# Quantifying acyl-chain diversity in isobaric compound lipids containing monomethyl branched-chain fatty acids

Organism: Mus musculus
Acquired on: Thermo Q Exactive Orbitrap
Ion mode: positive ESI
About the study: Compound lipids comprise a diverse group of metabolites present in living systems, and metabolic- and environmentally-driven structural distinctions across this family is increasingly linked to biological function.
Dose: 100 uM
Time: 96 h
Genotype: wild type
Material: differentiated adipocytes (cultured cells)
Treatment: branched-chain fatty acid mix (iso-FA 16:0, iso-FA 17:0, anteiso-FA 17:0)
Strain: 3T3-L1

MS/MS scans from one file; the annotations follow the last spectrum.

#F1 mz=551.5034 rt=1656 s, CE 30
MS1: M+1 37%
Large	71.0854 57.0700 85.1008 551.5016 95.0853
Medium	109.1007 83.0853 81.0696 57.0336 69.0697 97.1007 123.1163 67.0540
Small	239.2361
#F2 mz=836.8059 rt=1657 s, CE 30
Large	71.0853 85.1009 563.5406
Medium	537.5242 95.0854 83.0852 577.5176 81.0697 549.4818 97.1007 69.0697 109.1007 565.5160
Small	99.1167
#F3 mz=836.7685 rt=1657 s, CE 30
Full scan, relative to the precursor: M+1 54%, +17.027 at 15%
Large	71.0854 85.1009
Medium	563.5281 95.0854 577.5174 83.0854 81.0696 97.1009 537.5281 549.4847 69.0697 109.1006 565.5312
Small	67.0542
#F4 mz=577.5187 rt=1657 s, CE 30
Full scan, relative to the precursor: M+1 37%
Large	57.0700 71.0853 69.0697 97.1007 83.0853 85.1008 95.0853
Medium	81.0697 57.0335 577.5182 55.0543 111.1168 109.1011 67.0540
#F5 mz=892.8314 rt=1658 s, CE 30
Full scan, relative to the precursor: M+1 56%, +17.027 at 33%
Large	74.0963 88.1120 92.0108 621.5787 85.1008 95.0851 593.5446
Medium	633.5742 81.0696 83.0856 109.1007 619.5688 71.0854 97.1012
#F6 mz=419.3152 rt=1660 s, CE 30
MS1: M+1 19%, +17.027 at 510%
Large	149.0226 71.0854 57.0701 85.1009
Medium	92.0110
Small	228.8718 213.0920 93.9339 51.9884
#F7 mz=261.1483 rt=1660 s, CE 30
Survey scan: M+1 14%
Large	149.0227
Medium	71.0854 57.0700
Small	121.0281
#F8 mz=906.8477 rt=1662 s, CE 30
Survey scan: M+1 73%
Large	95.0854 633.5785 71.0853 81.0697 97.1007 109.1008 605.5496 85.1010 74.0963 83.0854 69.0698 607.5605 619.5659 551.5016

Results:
F1 (551.5034): The ion is C35H67O4+. Class: Glycerolipids.
F2 (836.8059): Ion C53H106NO5+, likely [M+NH4]+ of C53H102O5; structure open. Class: Glycerolipids.
F3 (836.7685): [M+NH4]+ of TG 49:1, C52H98O6 (rule-based lipid annotation).
F4 (577.5187): The ion is C37H69O4+. Class: Glycerolipids.
F5 (892.8314): The ion is C56H110NO6+. Class: Glycerolipids.
F6 (419.3152): The ion is C26H43O4+. Class: Benzene and substituted derivatives.
F7 (261.1483): The ion is C16H21O3+. Class: Benzene and substituted derivatives.
F8 (906.8477): The ion is C57H112NO6+. Class: Glycerolipids.
